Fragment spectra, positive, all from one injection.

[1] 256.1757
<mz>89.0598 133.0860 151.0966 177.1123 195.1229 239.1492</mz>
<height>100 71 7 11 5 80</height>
<assignment>"C4H9O2+" "C6H13O3+" "C6H15O4+" "C8H17O4+ (loss of C2H9NO2)" "C8H19O5+ (loss of C2H7NO)" "C10H23O6+ (loss of NH3)"</assignment>
[M+NH4]+ of C10H22O6: pentaethylene glycol, OCCOCCOCCOCCOCCO. Estimated probability 0.91. It comes off at 2.5 min.
Candidates for C10H22O6 [M+NH4]+, with the chance of each: pentaethylene glycol, OCCOCCOCCOCCOCCO (0.91) | not listed (0.09)

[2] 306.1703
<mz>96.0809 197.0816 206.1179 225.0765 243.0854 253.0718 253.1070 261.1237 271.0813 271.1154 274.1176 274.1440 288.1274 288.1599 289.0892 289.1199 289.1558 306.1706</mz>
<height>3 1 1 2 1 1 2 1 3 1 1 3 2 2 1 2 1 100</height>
<assignment>"C6H10N+" "C10H13O4+" "C12H16NO2+" "" "" "" "" "" "" "" "" "C16H20NO3+ (loss of CH4O)" "" "C17H22NO3+ (loss of H2O)" "" "" "" "C17H24NO4+ precursor"</assignment>
Composition C17H24NO4+; not identified further. Estimated probability 0.93. It comes off at 2.4 min.

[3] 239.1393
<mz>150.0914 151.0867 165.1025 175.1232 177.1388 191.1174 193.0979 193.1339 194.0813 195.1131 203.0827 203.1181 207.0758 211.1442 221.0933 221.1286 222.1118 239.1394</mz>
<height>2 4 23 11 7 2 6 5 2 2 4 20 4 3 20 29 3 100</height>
<assignment>"C9H12NO+ (loss of C3H7NO2)" "C8H11N2O+ (loss of C4H8O2)" "C9H13N2O+ (loss of C3H6O2)" "C11H15N2+ (loss of CH2O2 + H2O)" "C11H17N2+ (loss of CH2O3)" "C11H15N2O+ (loss of CH4O2)" "C10H13N2O2+ (loss of C2H6O)" "C11H17N2O+ (loss of CH2O2)" "C10H12NO3+ (loss of C2H7N)" "C10H15N2O2+ (loss of C2H4O)" "" "C12H15N2O+ (loss of 2 H2O)" "" "C11H19N2O2+ (loss of CO)" "" "C12H17N2O2+ (loss of H2O)" "C12H16NO3+ (loss of NH3)" "C12H19N2O3+ precursor"</assignment>
Composition C12H19N2O3+; not identified further. Estimated probability 0.99. It comes off at 2.3 min.

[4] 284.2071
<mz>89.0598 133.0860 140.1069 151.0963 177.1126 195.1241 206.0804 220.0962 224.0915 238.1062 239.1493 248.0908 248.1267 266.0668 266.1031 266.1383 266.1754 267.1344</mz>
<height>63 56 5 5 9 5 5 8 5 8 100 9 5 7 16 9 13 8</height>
<assignment>"C4H9O2+" "C6H13O3+" "" "C6H15O4+" "" "" "" "" "" "" "C10H23O6+ (loss of C2H7N)" "" "" "" "" "" "" ""</assignment>
Ion C12H30NO6+, likely [M+NH4]+ of C12H26O6; structure open. Likely class: Organooxygen compounds. Estimated probability 0.91. It comes off at 2.4 min.
Candidates for C12H26O6 [M+NH4]+, with the chance of each: 3,6,9,12,15-Pentaoxaheptadecan-1-ol, CCOCCOCCOCCOCCOCCO (0.41) | not listed (0.59)

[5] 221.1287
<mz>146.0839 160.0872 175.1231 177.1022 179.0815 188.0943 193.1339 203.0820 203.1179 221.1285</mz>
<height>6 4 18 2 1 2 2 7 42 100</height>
<assignment>"C9H10N2+•" "" "C11H15N2+ (loss of CH2O2)" "C10H13N2O+ (loss of C2H4O)" "" "" "C11H17N2O+ (loss of CO)" "" "C12H15N2O+ (loss of H2O)" "C12H17N2O2+ precursor"</assignment>
Composition C12H17N2O2+; not identified further. Estimated probability 1.00. It comes off at 2.3 min.

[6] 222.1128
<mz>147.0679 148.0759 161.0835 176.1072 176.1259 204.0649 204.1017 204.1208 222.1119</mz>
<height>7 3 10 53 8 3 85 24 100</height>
<assignment>"" "" "C10H11NO+•" "C11H14NO+ (loss of CH2O2)" "" "" "C12H14NO2+ (loss of H2O)" "" "C12H16NO3+ precursor"</assignment>
Ion C12H16NO3+, likely [M+H]+ of C12H15NO3; structure open. Estimated probability 0.90. It comes off at 2.5 min.

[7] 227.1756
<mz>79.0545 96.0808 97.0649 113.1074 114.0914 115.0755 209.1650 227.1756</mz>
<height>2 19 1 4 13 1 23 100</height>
<assignment>"C6H7+" "C6H10N+" "C6H9O+" "C6H13N2+" "C6H12NO+" "" "C12H21N2O+ (loss of H2O)" "C12H23N2O2+ precursor"</assignment>
Composition C12H23N2O2+; not identified further. Estimated probability 0.99. It comes off at 2.4 min.

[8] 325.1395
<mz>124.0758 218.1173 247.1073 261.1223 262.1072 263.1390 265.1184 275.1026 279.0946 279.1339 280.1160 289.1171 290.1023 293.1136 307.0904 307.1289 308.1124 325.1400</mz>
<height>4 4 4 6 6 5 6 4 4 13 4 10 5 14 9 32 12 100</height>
<assignment>"C7H10NO+" "C13H16NO2+" "C13H15N2O3+ (loss of C2H6O3)" "" "C14H16NO4+ (loss of CH5NO2)" "C14H19N2O3+ (loss of CH2O3)" "C13H17N2O4+ (loss of C2H4O2)" "C14H15N2O4+ (loss of CH6O2)" "" "C14H19N2O4+ (loss of CH2O2)" "" "" "C15H16NO5+ (loss of H2O + NH3)" "C14H17N2O5+ (loss of CH4O)" "" "C15H19N2O5+ (loss of H2O)" "C15H18NO6+ (loss of NH3)" "C15H21N2O6+ precursor"</assignment>
Composition C15H21N2O6+; not identified further. Estimated probability 0.99. It comes off at 2.5 min.

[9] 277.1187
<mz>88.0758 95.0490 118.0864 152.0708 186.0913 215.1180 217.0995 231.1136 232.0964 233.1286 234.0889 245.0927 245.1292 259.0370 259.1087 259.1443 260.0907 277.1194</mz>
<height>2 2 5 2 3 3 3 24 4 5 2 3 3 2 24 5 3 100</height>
<assignment>"C4H10NO+" "C6H7O+" "C5H12NO2+" "C8H10NO2+" "C12H12NO+ (loss of C2H5NO3)" "C13H15N2O+ (loss of CH2O3)" "" "C13H15N2O2+ (loss of CH2O2)" "C13H14NO3+ (loss of CH3NO)" "C13H17N2O2+ (loss of CO2)" "" "C13H13N2O3+ (loss of CH4O)" "" "" "C14H15N2O3+ (loss of H2O)" "" "" "C14H17N2O4+ precursor"</assignment>
Composition C14H17N2O4+; not identified further. Estimated probability 1.00. It comes off at 2.3 min.

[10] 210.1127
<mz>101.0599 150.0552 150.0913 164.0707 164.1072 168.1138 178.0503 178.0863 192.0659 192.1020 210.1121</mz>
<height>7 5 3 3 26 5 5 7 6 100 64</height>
<assignment>"C5H9O2+" "C8H8NO2+ (loss of C3H8O)" "" "" "C10H14NO+ (loss of CH2O2)" "" "" "C10H12NO2+ (loss of CH4O)" "" "C11H14NO2+ (loss of H2O)" "C11H16NO3+ precursor"</assignment>
Ion C11H16NO3+, likely [M+H]+ of C11H15NO3; structure open. Estimated probability 0.88. It comes off at 2.5 min.

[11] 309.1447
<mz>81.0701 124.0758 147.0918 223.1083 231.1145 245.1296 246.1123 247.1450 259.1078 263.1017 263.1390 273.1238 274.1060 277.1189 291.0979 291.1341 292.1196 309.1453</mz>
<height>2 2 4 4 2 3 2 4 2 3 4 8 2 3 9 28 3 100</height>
<assignment>"C6H9+" "C7H10NO+" "C9H11N2+" "C11H15N2O3+ (loss of C4H6O2)" "" "" "C14H16NO3+ (loss of CH5NO2)" "C14H19N2O2+ (loss of CH2O3)" "C14H15N2O3+ (loss of CH6O2)" "" "C14H19N2O3+ (loss of CH2O2)" "C15H17N2O3+ (loss of 2 H2O)" "" "C14H17N2O4+ (loss of CH4O)" "" "C15H19N2O4+ (loss of H2O)" "" "C15H21N2O5+ precursor"</assignment>
Composition C15H21N2O5+; not identified further. Estimated probability 0.99. It comes off at 2.4 min.

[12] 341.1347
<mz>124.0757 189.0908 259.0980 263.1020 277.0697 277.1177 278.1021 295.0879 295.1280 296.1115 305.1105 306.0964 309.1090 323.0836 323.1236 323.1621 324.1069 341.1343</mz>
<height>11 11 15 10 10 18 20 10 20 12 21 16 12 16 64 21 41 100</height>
<assignment>"C7H10NO+" "C12H13O2+" "" "C13H15N2O4+ (loss of C2H6O3)" "" "C14H17N2O4+ (loss of CH2O2 + H2O)" "C14H16NO5+ (loss of CH5NO2)" "" "C14H19N2O5+ (loss of CH2O2)" "" "" "C15H16NO6+ (loss of H2O + NH3)" "C14H17N2O6+ (loss of CH4O)" "" "C15H19N2O6+ (loss of H2O)" "" "C15H18NO7+ (loss of NH3)" "C15H21N2O7+ precursor"</assignment>
Composition C15H21N2O7+; not identified further. Estimated probability 0.95. It comes off at 2.3 min.

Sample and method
Source given for the study: environmental samples
Instrument: Q Exactive
Material: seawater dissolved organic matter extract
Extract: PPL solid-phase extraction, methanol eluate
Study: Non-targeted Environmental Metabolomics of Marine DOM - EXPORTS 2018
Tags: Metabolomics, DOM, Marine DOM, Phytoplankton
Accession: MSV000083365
